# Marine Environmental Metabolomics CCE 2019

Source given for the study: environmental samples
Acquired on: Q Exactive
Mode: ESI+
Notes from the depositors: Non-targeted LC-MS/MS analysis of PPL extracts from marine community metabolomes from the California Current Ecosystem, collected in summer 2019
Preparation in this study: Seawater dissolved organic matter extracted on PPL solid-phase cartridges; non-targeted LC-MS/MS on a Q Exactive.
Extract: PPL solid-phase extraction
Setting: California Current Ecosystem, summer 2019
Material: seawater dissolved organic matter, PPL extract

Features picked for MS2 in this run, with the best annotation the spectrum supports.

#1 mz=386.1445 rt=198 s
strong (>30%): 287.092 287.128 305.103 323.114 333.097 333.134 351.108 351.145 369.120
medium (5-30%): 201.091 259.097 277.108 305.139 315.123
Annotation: Ion formula C17H24NO9+; adduct and structure open.
Annotated peaks: 201.091 = C13H13O2+; 259.097 = C15H15O4+; 277.108 = C15H17O5+; 287.092 = C16H15O5+ (loss of CH9NO4); 305.103 = C16H17O6+ (loss of CH7NO3); 323.114 = C16H19O7+ (loss of CH5NO2); 333.097 = C17H17O7+ (loss of 2 H2O + NH3); 351.108 = C17H19O8+ (loss of H2O + NH3); 369.120 = C17H21O9+ (loss of NH3)

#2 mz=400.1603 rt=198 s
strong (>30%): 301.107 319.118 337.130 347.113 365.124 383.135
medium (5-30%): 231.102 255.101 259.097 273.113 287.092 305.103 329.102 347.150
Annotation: Ion formula C18H26NO9+; adduct and structure open.
Annotated peaks: 231.102 = C14H15O3+; 255.101 = C16H15O3+; 259.097 = C15H15O4+; 273.113 = C16H17O4+; 287.092 = C16H15O5+; 301.107 = C17H17O5+ (loss of CH9NO4); 305.103 = C16H17O6+ (loss of C2H9NO3); 319.118 = C17H19O6+ (loss of CH7NO3); 329.102 = C18H17O6+ (loss of H9NO3); 337.130 = C17H21O7+ (loss of CH5NO2); 347.113 = C18H19O7+ (loss of 2 H2O + NH3); 365.124 = C18H21O8+ (loss of H2O + NH3); 383.135 = C18H23O9+ (loss of NH3)

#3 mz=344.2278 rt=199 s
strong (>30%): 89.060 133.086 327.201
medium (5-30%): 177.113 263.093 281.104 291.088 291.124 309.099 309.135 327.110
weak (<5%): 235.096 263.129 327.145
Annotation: heptaethylene glycol, OCCOCCOCCOCCOCCOCCOCCO or a close isomer (C14H30O8, [M+NH4]+).
Structure candidates for C14H30O8 [M+NH4]+, most likely first: heptaethylene glycol, OCCOCCOCCOCCOCCOCCOCCO (0.15); other (0.85)
Annotated peaks: 89.060 = C4H9O2+; 133.086 = C6H13O3+; 177.113 = C8H17O4+; 327.201 = C14H31O8+ (loss of NH3)

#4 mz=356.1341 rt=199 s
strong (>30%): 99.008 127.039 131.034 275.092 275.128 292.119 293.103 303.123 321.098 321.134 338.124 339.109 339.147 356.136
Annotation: Ion formula C16H22NO8+; adduct and structure open.
Annotated peaks: 99.008 = C4H3O3+; 127.039 = C6H7O3+; 131.034 = C5H7O4+; 275.092 = C15H15O5+ (loss of CH7NO3); 292.119 = C15H18NO5+ (loss of CH2O2 + H2O); 293.103 = C15H17O6+ (loss of CH5NO2); 321.098 = C16H17O7+ (loss of H2O + NH3); 338.124 = C16H20NO7+ (loss of H2O); 339.109 = C16H19O8+ (loss of NH3); 356.136 = precursor

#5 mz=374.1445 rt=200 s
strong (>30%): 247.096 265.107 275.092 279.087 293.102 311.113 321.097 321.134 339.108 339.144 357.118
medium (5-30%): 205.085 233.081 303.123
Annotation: Ion C16H24NO9+, likely [M+NH4]+ of C16H20O9; structure open.
Annotated peaks: 233.081 = C13H13O4+; 247.096 = C14H15O4+; 265.107 = C14H17O5+; 275.092 = C15H15O5+ (loss of CH9NO4); 279.087 = C14H15O6+ (loss of C2H9NO3); 293.102 = C15H17O6+ (loss of CH7NO3); 311.113 = C15H19O7+ (loss of CH5NO2); 321.097 = C16H17O7+ (loss of 2 H2O + NH3); 339.108 = C16H19O8+ (loss of H2O + NH3); 357.118 = C16H21O9+ (loss of NH3)

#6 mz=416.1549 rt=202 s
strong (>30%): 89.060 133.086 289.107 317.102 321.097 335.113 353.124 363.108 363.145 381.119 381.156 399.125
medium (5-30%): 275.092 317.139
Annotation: Ion C18H26NO10+, likely [M+NH4]+ of C18H22O10; structure open.
Annotated peaks: 89.060 = C4H9O2+; 133.086 = C6H13O3+; 275.092 = C15H15O5+; 289.107 = C16H17O5+; 317.102 = C17H17O6+ (loss of CH9NO4); 321.097 = C16H17O7+ (loss of C2H9NO3); 335.113 = C17H19O7+ (loss of CH7NO3); 353.124 = C17H21O8+ (loss of CH5NO2); 363.108 = C18H19O8+ (loss of 2 H2O + NH3); 381.119 = C18H21O9+ (loss of H2O + NH3)

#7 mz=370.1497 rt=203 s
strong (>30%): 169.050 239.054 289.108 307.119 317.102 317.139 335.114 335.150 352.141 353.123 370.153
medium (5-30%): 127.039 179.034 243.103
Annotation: Ion formula C17H24NO8+; adduct and structure open.
Annotated peaks: 127.039 = C6H7O3+; 169.050 = C8H9O4+; 179.034 = C9H7O4+; 243.103 = C15H15O3+; 289.108 = C16H17O5+ (loss of CH7NO3); 307.119 = C16H19O6+ (loss of CH5NO2); 317.102 = C17H17O6+ (loss of 2 H2O + NH3); 335.114 = C17H19O7+ (loss of H2O + NH3); 352.141 = C17H22NO7+ (loss of H2O); 370.153 = precursor

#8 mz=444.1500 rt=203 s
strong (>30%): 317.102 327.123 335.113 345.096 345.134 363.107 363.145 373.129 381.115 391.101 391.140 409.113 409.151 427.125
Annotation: Ion C19H26NO11+, likely [M+NH4]+ of C19H22O11; structure open.
Annotated peaks: 317.102 = C17H17O6+; 335.113 = C17H19O7+; 363.107 = C18H19O8+ (loss of CH7NO3); 409.113 = C19H21O10+ (loss of H2O + NH3); 427.125 = C19H23O11+ (loss of NH3)

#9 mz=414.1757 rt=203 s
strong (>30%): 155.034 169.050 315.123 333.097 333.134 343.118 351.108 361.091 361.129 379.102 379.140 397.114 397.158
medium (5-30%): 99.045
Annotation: Ion C19H28NO9+, likely [M+NH4]+ of C19H24O9; structure open.
Annotated peaks: 99.045 = C5H7O2+; 155.034 = C7H7O4+; 169.050 = C8H9O4+; 315.123 = C18H19O5+ (loss of CH9NO4); 333.097 = C17H17O7+ (loss of C2H11NO2); 333.134 = C18H21O6+ (loss of CH7NO3); 343.118 = C19H19O6+ (loss of H9NO3); 351.108 = C17H19O8+ (loss of C2H9NO); 361.129 = C19H21O7+ (loss of 2 H2O + NH3); 379.140 = C19H23O8+ (loss of H2O + NH3)

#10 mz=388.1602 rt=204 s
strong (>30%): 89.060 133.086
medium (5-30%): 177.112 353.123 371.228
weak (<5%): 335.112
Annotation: Ion C17H26NO9+, likely [M+NH4]+ of C17H22O9; structure open.
Annotated peaks: 89.060 = C4H9O2+; 133.086 = C6H13O3+; 177.112 = C8H17O4+; 335.112 = C17H19O7+ (loss of 2 H2O + NH3)

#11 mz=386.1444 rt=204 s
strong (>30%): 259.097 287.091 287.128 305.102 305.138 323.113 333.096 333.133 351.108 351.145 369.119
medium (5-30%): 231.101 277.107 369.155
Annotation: Ion formula C17H24NO9+; adduct and structure open.
Annotated peaks: 231.101 = C14H15O3+; 259.097 = C15H15O4+; 277.107 = C15H17O5+; 287.091 = C16H15O5+ (loss of CH9NO4); 305.102 = C16H17O6+ (loss of CH7NO3); 323.113 = C16H19O7+ (loss of CH5NO2); 351.108 = C17H19O8+ (loss of H2O + NH3); 369.119 = C17H21O9+ (loss of NH3)

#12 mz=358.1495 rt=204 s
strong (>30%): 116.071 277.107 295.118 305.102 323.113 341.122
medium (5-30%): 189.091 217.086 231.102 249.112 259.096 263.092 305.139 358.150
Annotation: Ion formula C16H24NO8+; adduct and structure open.
Annotated peaks: 189.091 = C12H13O2+; 217.086 = C13H13O3+; 231.102 = C14H15O3+; 249.112 = C14H17O4+; 259.096 = C15H15O4+ (loss of CH9NO4); 263.092 = C14H15O5+ (loss of C2H9NO3); 277.107 = C15H17O5+ (loss of CH7NO3); 295.118 = C15H19O6+ (loss of CH5NO2); 305.102 = C16H17O6+ (loss of 2 H2O + NH3); 323.113 = C16H19O7+ (loss of H2O + NH3); 358.150 = precursor

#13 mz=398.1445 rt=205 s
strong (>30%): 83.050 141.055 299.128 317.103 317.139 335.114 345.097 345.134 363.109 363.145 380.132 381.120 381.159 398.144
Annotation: Ion formula C18H24NO9+; adduct and structure open.
Annotated peaks: 83.050 = C5H7O+; 141.055 = C7H9O3+; 317.103 = C17H17O6+ (loss of CH7NO3); 335.114 = C17H19O7+ (loss of CH5NO2); 345.097 = C18H17O7+ (loss of 2 H2O + NH3); 363.109 = C18H19O8+ (loss of H2O + NH3); 381.120 = C18H21O9+ (loss of NH3); 398.144 = precursor

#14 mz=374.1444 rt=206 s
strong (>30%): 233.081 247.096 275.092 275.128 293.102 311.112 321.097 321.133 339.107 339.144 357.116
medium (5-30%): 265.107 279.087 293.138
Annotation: Ion C16H24NO9+, likely [M+NH4]+ of C16H20O9; structure open.
Annotated peaks: 233.081 = C13H13O4+; 265.107 = C14H17O5+; 275.092 = C15H15O5+ (loss of CH9NO4); 279.087 = C14H15O6+ (loss of C2H9NO3); 293.102 = C15H17O6+ (loss of CH7NO3); 339.107 = C16H19O8+ (loss of H2O + NH3)

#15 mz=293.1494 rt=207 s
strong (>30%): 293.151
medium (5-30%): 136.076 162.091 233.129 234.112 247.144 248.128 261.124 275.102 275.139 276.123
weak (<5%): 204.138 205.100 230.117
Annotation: Ion formula C15H21N2O4+; adduct and structure open.
Annotated peaks: 136.076 = C8H10NO+; 162.091 = C10H12NO+; 204.138 = C13H18NO+ (loss of C2H3NO3); 230.117 = C14H16NO2+ (loss of CH5NO2); 233.129 = C13H17N2O2+ (loss of C2H4O2); 234.112 = C13H16NO3+ (loss of C2H5NO); 248.128 = C14H18NO3+ (loss of CH3NO); 261.124 = C14H17N2O3+ (loss of CH4O); 275.139 = C15H19N2O3+ (loss of H2O); 276.123 = C15H18NO4+ (loss of NH3); 293.151 = precursor

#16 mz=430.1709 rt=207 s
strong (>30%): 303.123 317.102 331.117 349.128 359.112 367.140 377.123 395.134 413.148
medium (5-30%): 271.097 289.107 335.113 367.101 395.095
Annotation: Ion C19H28NO10+, likely [M+NH4]+ of C19H24O10; structure open.
Annotated peaks: 271.097 = C16H15O4+; 289.107 = C16H17O5+; 303.123 = C17H19O5+; 317.102 = C17H17O6+; 331.117 = C18H19O6+ (loss of CH9NO4); 335.113 = C17H19O7+ (loss of C2H9NO3); 349.128 = C18H21O7+ (loss of CH7NO3); 367.140 = C18H23O8+ (loss of CH5NO2); 377.123 = C19H21O8+ (loss of 2 H2O + NH3); 395.134 = C19H23O9+ (loss of H2O + NH3)

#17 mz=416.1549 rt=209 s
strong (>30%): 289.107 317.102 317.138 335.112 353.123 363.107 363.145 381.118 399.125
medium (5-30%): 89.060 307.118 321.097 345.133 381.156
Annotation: Ion C18H26NO10+, likely [M+NH4]+ of C18H22O10; structure open.
Annotated peaks: 89.060 = C4H9O2+; 289.107 = C16H17O5+; 307.118 = C16H19O6+; 317.102 = C17H17O6+ (loss of CH9NO4); 321.097 = C16H17O7+ (loss of C2H9NO3); 353.123 = C17H21O8+ (loss of CH5NO2); 363.107 = C18H19O8+ (loss of 2 H2O + NH3); 381.118 = C18H21O9+ (loss of H2O + NH3)

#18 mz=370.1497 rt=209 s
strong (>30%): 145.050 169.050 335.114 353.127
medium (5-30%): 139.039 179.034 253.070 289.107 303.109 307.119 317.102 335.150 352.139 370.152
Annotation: Ion formula C17H24NO8+; adduct and structure open.
Annotated peaks: 139.039 = C7H7O3+; 145.050 = C6H9O4+; 169.050 = C8H9O4+; 179.034 = C9H7O4+; 289.107 = C16H17O5+ (loss of CH7NO3); 303.109 = C13H19O8+ (loss of C4H5N); 307.119 = C16H19O6+ (loss of CH5NO2); 317.102 = C17H17O6+ (loss of 2 H2O + NH3); 335.114 = C17H19O7+ (loss of H2O + NH3); 352.139 = C17H22NO7+ (loss of H2O); 370.152 = precursor

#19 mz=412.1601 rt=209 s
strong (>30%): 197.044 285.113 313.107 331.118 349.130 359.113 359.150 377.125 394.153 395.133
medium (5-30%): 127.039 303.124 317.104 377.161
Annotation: Ion formula C19H26NO9+; adduct and structure open.
Annotated peaks: 127.039 = C6H7O3+; 197.044 = C9H9O5+; 285.113 = C17H17O4+; 303.124 = C17H19O5+; 313.107 = C18H17O5+ (loss of CH9NO4); 317.104 = C17H17O6+ (loss of C2H9NO3); 331.118 = C18H19O6+ (loss of CH7NO3); 349.130 = C18H21O7+ (loss of CH5NO2); 359.113 = C19H19O7+ (loss of 2 H2O + NH3); 377.125 = C19H21O8+ (loss of H2O + NH3)

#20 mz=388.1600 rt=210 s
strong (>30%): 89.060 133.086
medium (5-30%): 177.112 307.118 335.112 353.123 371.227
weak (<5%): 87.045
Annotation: Ion C17H26NO9+, likely [M+NH4]+ of C17H22O9; structure open.
Annotated peaks: 87.045 = C4H7O2+; 89.060 = C4H9O2+; 133.086 = C6H13O3+; 177.112 = C8H17O4+; 307.118 = C16H19O6+ (loss of CH7NO3); 335.112 = C17H19O7+ (loss of 2 H2O + NH3); 353.123 = C17H21O8+ (loss of H2O + NH3)

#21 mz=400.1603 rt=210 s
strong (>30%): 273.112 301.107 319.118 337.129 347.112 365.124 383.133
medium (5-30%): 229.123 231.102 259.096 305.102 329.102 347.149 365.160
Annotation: Ion C18H26NO9+, likely [M+NH4]+ of C18H22O9; structure open.
Annotated peaks: 229.123 = C15H17O2+; 231.102 = C14H15O3+; 273.112 = C16H17O4+; 301.107 = C17H17O5+ (loss of CH9NO4); 305.102 = C16H17O6+ (loss of C2H9NO3); 319.118 = C17H19O6+ (loss of CH7NO3); 329.102 = C18H17O6+ (loss of H9NO3); 337.129 = C17H21O7+ (loss of CH5NO2); 347.112 = C18H19O7+ (loss of 2 H2O + NH3); 365.124 = C18H21O8+ (loss of H2O + NH3)

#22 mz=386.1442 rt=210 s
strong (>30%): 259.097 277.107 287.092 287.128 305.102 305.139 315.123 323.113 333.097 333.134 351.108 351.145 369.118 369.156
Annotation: Ion C17H24NO9+, likely [M+NH4]+ of C17H20O9; structure open.
Annotated peaks: 259.097 = C15H15O4+; 277.107 = C15H17O5+; 287.092 = C16H15O5+ (loss of CH9NO4); 305.102 = C16H17O6+ (loss of CH7NO3); 323.113 = C16H19O7+ (loss of CH5NO2); 333.097 = C17H17O7+ (loss of 2 H2O + NH3); 351.108 = C17H19O8+ (loss of H2O + NH3); 369.118 = C17H21O9+ (loss of NH3)

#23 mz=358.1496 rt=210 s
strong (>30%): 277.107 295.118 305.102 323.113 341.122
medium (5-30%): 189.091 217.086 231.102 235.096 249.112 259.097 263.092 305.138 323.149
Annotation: Ion C16H24NO8+, likely [M+NH4]+ of C16H20O8; structure open.
Annotated peaks: 189.091 = C12H13O2+; 217.086 = C13H13O3+; 231.102 = C14H15O3+; 235.096 = C13H15O4+; 249.112 = C14H17O4+; 259.097 = C15H15O4+ (loss of CH9NO4); 263.092 = C14H15O5+ (loss of C2H9NO3); 277.107 = C15H17O5+ (loss of CH7NO3); 295.118 = C15H19O6+ (loss of CH5NO2); 305.102 = C16H17O6+ (loss of 2 H2O + NH3); 323.113 = C16H19O7+ (loss of H2O + NH3)

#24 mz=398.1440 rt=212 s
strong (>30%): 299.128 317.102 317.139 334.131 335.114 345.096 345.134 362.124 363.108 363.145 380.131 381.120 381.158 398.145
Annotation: Ion formula C18H24NO9+; adduct and structure open.
Annotated peaks: 317.102 = C17H17O6+ (loss of CH7NO3); 334.131 = C17H20NO6+ (loss of CH2O2 + H2O); 335.114 = C17H19O7+ (loss of CH5NO2); 362.124 = C18H20NO7+ (loss of 2 H2O); 363.108 = C18H19O8+ (loss of H2O + NH3); 381.120 = C18H21O9+ (loss of NH3); 398.145 = precursor

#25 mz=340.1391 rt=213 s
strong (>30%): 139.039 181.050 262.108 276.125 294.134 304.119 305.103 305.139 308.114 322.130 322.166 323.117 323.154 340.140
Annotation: Ion formula C16H22NO7+; adduct and structure open.
Annotated peaks: 139.039 = C7H7O3+; 181.050 = C9H9O4+; 262.108 = C14H16NO4+ (loss of C2H6O3); 276.125 = C15H18NO4+ (loss of CH2O2 + H2O); 294.134 = C15H20NO5+ (loss of CH2O2); 304.119 = C16H18NO5+ (loss of 2 H2O); 305.103 = C16H17O6+ (loss of H2O + NH3); 308.114 = C15H18NO6+ (loss of CH4O); 322.130 = C16H20NO6+ (loss of H2O); 340.140 = precursor

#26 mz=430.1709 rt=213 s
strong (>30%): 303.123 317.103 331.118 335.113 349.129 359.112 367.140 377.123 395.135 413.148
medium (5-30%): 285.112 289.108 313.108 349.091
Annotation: Ion C19H28NO10+, likely [M+NH4]+ of C19H24O10; structure open.
Annotated peaks: 285.112 = C17H17O4+; 289.108 = C16H17O5+; 303.123 = C17H19O5+; 313.108 = C18H17O5+; 317.103 = C17H17O6+; 331.118 = C18H19O6+ (loss of CH9NO4); 335.113 = C17H19O7+ (loss of C2H9NO3); 349.129 = C18H21O7+ (loss of CH7NO3); 359.112 = C19H19O7+ (loss of H9NO3); 367.140 = C18H23O8+ (loss of CH5NO2); 377.123 = C19H21O8+ (loss of 2 H2O + NH3); 395.135 = C19H23O9+ (loss of H2O + NH3)

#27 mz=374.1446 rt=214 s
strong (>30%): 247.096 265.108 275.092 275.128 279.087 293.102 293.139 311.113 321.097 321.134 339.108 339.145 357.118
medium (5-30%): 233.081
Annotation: Ion C16H24NO9+, likely [M+NH4]+ of C16H20O9; structure open.
Annotated peaks: 233.081 = C13H13O4+; 247.096 = C14H15O4+; 265.108 = C14H17O5+; 275.092 = C15H15O5+ (loss of CH9NO4); 279.087 = C14H15O6+ (loss of C2H9NO3); 293.102 = C15H17O6+ (loss of CH7NO3); 311.113 = C15H19O7+ (loss of CH5NO2); 321.097 = C16H17O7+ (loss of 2 H2O + NH3); 339.108 = C16H19O8+ (loss of H2O + NH3); 357.118 = C16H21O9+ (loss of NH3)

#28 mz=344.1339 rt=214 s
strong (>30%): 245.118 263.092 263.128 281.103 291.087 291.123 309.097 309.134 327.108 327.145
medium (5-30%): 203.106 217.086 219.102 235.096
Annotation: Ion C15H22NO8+, likely [M+NH4]+ of C15H18O8; structure open.
Annotated peaks: 217.086 = C13H13O3+; 219.102 = C13H15O3+; 235.096 = C13H15O4+; 263.092 = C14H15O5+ (loss of CH7NO3); 281.103 = C14H17O6+ (loss of CH5NO2); 291.087 = C15H15O6+ (loss of 2 H2O + NH3); 309.097 = C15H17O7+ (loss of H2O + NH3); 327.108 = C15H19O8+ (loss of NH3)

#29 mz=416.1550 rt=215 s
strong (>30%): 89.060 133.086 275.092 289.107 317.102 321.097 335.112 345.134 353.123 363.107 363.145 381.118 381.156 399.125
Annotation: Ion C18H26NO10+, likely [M+NH4]+ of C18H22O10; structure open.
Annotated peaks: 89.060 = C4H9O2+; 133.086 = C6H13O3+; 275.092 = C15H15O5+; 289.107 = C16H17O5+; 317.102 = C17H17O6+ (loss of CH9NO4); 321.097 = C16H17O7+ (loss of C2H9NO3); 381.118 = C18H21O9+ (loss of H2O + NH3)

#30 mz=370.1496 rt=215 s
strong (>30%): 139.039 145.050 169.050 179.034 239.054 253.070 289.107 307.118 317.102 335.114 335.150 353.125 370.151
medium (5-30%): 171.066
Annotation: Ion formula C17H24NO8+; adduct and structure open.
Annotated peaks: 139.039 = C7H7O3+; 145.050 = C6H9O4+; 169.050 = C8H9O4+; 171.066 = C8H11O4+; 179.034 = C9H7O4+; 289.107 = C16H17O5+ (loss of CH7NO3); 307.118 = C16H19O6+ (loss of CH5NO2); 317.102 = C17H17O6+ (loss of 2 H2O + NH3); 335.114 = C17H19O7+ (loss of H2O + NH3); 353.125 = C17H21O8+ (loss of NH3); 370.151 = precursor

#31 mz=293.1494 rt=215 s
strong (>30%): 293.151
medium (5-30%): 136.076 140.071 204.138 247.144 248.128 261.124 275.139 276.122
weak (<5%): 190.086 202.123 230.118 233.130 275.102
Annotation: Ion formula C15H21N2O4+; adduct and structure open.
Annotated peaks: 136.076 = C8H10NO+; 140.071 = C7H10NO2+; 190.086 = C11H12NO2+; 202.123 = C13H16NO+ (loss of C2H5NO3); 204.138 = C13H18NO+ (loss of C2H3NO3); 230.118 = C14H16NO2+ (loss of CH5NO2); 248.128 = C14H18NO3+ (loss of CH3NO); 261.124 = C14H17N2O3+ (loss of CH4O); 275.139 = C15H19N2O3+ (loss of H2O); 293.151 = precursor

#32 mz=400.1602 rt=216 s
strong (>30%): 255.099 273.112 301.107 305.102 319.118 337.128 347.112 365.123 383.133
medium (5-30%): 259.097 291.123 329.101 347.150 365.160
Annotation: Ion C18H26NO9+, likely [M+NH4]+ of C18H22O9; structure open.
Annotated peaks: 259.097 = C15H15O4+; 273.112 = C16H17O4+; 291.123 = C16H19O5+; 301.107 = C17H17O5+ (loss of CH9NO4); 305.102 = C16H17O6+ (loss of C2H9NO3); 319.118 = C17H19O6+ (loss of CH7NO3); 337.128 = C17H21O7+ (loss of CH5NO2); 365.123 = C18H21O8+ (loss of H2O + NH3)

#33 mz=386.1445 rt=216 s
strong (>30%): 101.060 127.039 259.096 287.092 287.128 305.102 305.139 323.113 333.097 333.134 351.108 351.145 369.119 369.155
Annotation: Ion C17H24NO9+, likely [M+NH4]+ of C17H20O9; structure open.
Annotated peaks: 101.060 = C5H9O2+; 127.039 = C6H7O3+; 259.096 = C15H15O4+; 287.092 = C16H15O5+ (loss of CH9NO4); 305.102 = C16H17O6+ (loss of CH7NO3); 323.113 = C16H19O7+ (loss of CH5NO2); 333.097 = C17H17O7+ (loss of 2 H2O + NH3); 351.108 = C17H19O8+ (loss of H2O + NH3); 369.119 = C17H21O9+ (loss of NH3)
